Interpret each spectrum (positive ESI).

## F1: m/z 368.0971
#1 69.0342   23
#2 85.0289   63 C4H5O2+
#3 97.0288   24
#4 132.0443   57 C8H6NO+
#5 178.0497   630 C9H8NO3+ loss of C7H10O6
#6 179.0531   20
#7 206.0446   999 C10H8NO4+ loss of C6H10O5
#8 207.0480   39
-> The ion is C16H18NO9+. Energy setting: 27.5.

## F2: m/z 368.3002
#1 57.0707   382 C4H9+
#2 69.0706   56 C5H9+
#3 71.0862   535 C5H11+
#4 73.0655   51 C4H9O+
#5 89.0602   999 C4H9O2+
#6 107.0708   41 C4H11O3+
#7 130.0861   43
#8 133.0858   440 C6H13O3+
#9 157.1583   78 C10H21O+
#10 177.1122   115 C8H17O4+ loss of C10H25NO2
#11 201.1843   126 C12H25O2+ loss of C6H17NO4
#12 239.1486   243 C10H23O6+ loss of C8H19N
#13 245.2105   52
#14 351.2737   550 C18H39O6+ loss of NH3
-> Likely formula C18H38O6 ([M+NH4]+, ion C18H42NO6+). Likely class: Organooxygen compounds. Energy setting: 27.5.
Candidates for C18H38O6 [M+NH4]+, with the chance of each: 3,6,9,12,15-Pentaoxatricosan-1-ol, CCCCCCCCOCCOCCOCCOCCOCCO 29%; CCC(C)CCCCOCCOCCOCCOCCOCCO 11%; not listed 60%

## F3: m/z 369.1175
#1 57.0343   105 C3H5O+
#2 71.0135   96 C3H3O2+
#3 73.0291   92 C3H5O2+
#4 85.0289   245 C4H5O2+
#5 91.0547   999 C7H7+
#6 95.0497   69 C6H7O+
#7 97.0287   85 C5H5O2+
#8 105.0338   974 C7H5O+
#9 113.0235   91 C5H5O3+
#10 137.0596   73 C8H9O2+
#11 141.0182   101 C6H5O4+
#12 179.0701   351 C10H11O3+ loss of C7H10O6
#13 193.0858   236 C11H13O3+ loss of C6H8O6
#14 207.0646   128 C11H11O4+ loss of C6H10O5
-> The ion is C17H21O9+. Energy setting: 27.5.

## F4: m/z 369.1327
#1 79.0548   20
#2 81.0705   32
#3 91.0547   21
#4 94.0417   37
#5 109.0650   23
#6 122.0363   95
#7 137.0596   999 C8H9O2+
#8 245.0805   23
#9 369.1335   22 C21H21O6+ (precursor)
-> Best ion formula, uncertain: C21H21O6+. Energy setting: 27.5.

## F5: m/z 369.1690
#1 151.0751   999 C9H11O2+
#2 189.0906   203 C12H13O2+ loss of C10H12O3
#3 201.0907   375 C13H13O2+ loss of C9H12O3
#4 255.1011   371 C16H15O3+ loss of C6H10O2
#5 268.1087   209 C17H16O3+•
#6 283.0961   251 C17H15O4+ loss of C5H10O
#7 284.1035   175
#8 298.1194   915 C18H18O4+•
#9 299.1268   324
#10 305.1168   212 C20H17O3+ loss of C2H8O2
#11 311.1271   174 C19H19O4+ loss of C3H6O
#12 320.1400   324 C21H20O3+•
#13 351.1582   539
#14 369.1692   325 C22H25O5+ (precursor)
-> Neutral formula C22H26O6 ([M+H-H2O]+); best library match eudesmin, SMILES COc1ccc(C2OCC3C(c4ccc(OC)c(OC)c4)OCC23)cc1OC. Belongs to Lignans, neolignans and related compounds / Furanoid lignans. Energy setting: 27.5.

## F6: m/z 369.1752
#1 55.0550   179 C4H7+
#2 69.0342   304 C4H5O+
#3 71.0498   252 C4H7O+
#4 73.0655   467 C4H9O+
#5 81.0341   171 C5H5O+
#6 83.0498   154 C5H7O+
#7 85.0290   722 C4H5O2+
#8 89.0602   999 C4H9O2+
#9 97.0288   386 C5H5O2+
#10 101.0601   391 C5H9O2+
#11 119.0704   162 C5H11O3+
#12 127.0391   338 C6H7O3+
#13 135.0650   233 C5H11O4+
#14 145.0495   293 C6H9O4+
-> Likely formula C15H28O10 ([M+H]+, ion C15H29O10+). Energy setting: 27.5.

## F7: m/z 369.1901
#1 69.0342   209 C4H5O+
#2 85.0290   407 C4H5O2+
#3 105.0701   261 C8H9+
#4 107.0858   225 C8H11+
#5 119.0856   237 C9H11+
#6 133.1010   252 C10H13+
#7 137.0960   242 C9H13O+
#8 149.0961   390 C10H13O+
#9 151.1116   840 C10H15O+
#10 163.1114   232 C11H15O+
#11 174.1038   253 C12H14O+•
#12 189.1272   999 C13H17O+ loss of C6H12O6
#13 191.1428   366 C13H19O+ loss of C6H10O6
#14 207.1377   808 C13H19O2+ loss of C6H10O5
-> The ion is C19H29O7+. Energy setting: 27.5.

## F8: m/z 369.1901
#1 69.0342   85 C4H5O+
#2 85.0290   145 C4H5O2+
#3 93.0704   76 C7H9+
#4 105.0701   211 C8H9+
#5 107.0857   62 C8H11+
#6 119.0857   135 C9H11+
#7 137.0596   201 C8H9O2+
#8 147.1167   98 C11H15+
#9 161.0594   73 C10H9O2+
#10 161.0961   66 C11H13O+
#11 163.1115   203 C11H15O+
#12 177.1272   209 C12H17O+ loss of C7H12O6
#13 189.1270   76 C13H17O+ loss of C6H12O6
#14 207.1377   999 C13H19O2+ loss of C6H10O5
-> The ion is C19H29O7+. Energy setting: 27.5.

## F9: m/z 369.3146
#1 81.0704   291 C6H9+
#2 91.0546   201 C7H7+
#3 93.0703   266 C7H9+
#4 95.0859   302 C7H11+
#5 105.0701   275 C8H9+
#6 107.0858   314 C8H11+
#7 109.1014   163 C8H13+
#8 119.0856   279 C9H11+
#9 121.1013   236 C9H13+
#10 133.1012   188 C10H13+
#11 135.1167   230 C10H15+
#12 147.1167   462 C11H15+
#13 161.1324   219 C12H17+
#14 369.3152   999 C26H41O+ (precursor)
-> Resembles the [M+H-2H2O]+ spectrum of Protopanaxadiol (CC(C)=CCCC(C)(O)C1CCC2(C)C1C(O)CC1C3(C)CCC(O)C(C)(C)C3CCC12C, m/z 425.3778); the precursor differs by -C4H8. Ion formula C26H41O+. Energy setting: 27.5.

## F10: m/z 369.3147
#1 81.0705   392 C6H9+
#2 91.0547   240 C7H7+
#3 93.0703   288 C7H9+
#4 95.0860   319 C7H11+
#5 105.0702   328 C8H9+
#6 107.0858   360 C8H11+
#7 109.1014   234 C8H13+
#8 119.0857   317 C9H11+
#9 121.1013   297 C9H13+
#10 133.1012   508 C10H13+
#11 135.1167   259 C10H15+
#12 147.1167   434 C11H15+
#13 161.1325   236 C12H17+
#14 369.3151   999 C26H41O+ (precursor)
-> Level 3: related to the [M+H-2H2O]+ ion of Protopanaxadiol, CC(C)=CCCC(C)(O)C1CCC2(C)C1C(O)CC1C3(C)CCC(O)C(C)(C)C3CCC12C, with -C4H8 (-56.0626 Da). That gives C26H41O+. Treat the relationship as a lead only. Energy setting: 27.5.

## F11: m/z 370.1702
#1 57.0343   245 C3H5O+
#2 69.0341   24
#3 71.0498   102 C4H7O+
#4 85.0289   54 C4H5O2+
#5 95.0495   45 C6H7O+
#6 97.0287   27
#7 113.0599   142 C6H9O2+
#8 131.0703   362 C6H11O3+
#9 145.0858   999 C7H13O3+
#10 173.0808   104 C8H13O4+ loss of C6H15NO6
#11 191.0912   239 C8H15O5+ loss of C6H13NO5
#12 209.0442   36
#13 209.1544   21
-> Likely formula C14H24O10 ([M+NH4]+, ion C14H28NO10+). Likely class: Fatty Acyls. Energy setting: 27.5.

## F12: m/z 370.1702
#1 71.0498   403 C4H7O+
#2 85.0289   59 C4H5O2+
#3 85.0654   28
#4 97.0287   22
#5 113.0598   49 C6H9O2+
#6 127.0753   154 C7H11O2+
#7 131.0701   191 C6H11O3+
#8 145.0857   999 C7H13O3+
#9 173.0807   40 C8H13O4+ loss of C6H15NO6
#10 180.0862   22
#11 191.0911   235 C8H15O5+ loss of C6H13NO5
#12 208.1172   24
-> Likely formula C14H24O10 ([M+NH4]+, ion C14H28NO10+). Likely class: Fatty Acyls. Energy setting: 27.5.

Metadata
Study organism: Quercus aliena var. acutiserrata
Instrument: Q Exactive
Dataset: Reference metabolome of Quercus aliena var. acutiserrata, several tissues, redundant spectra removed
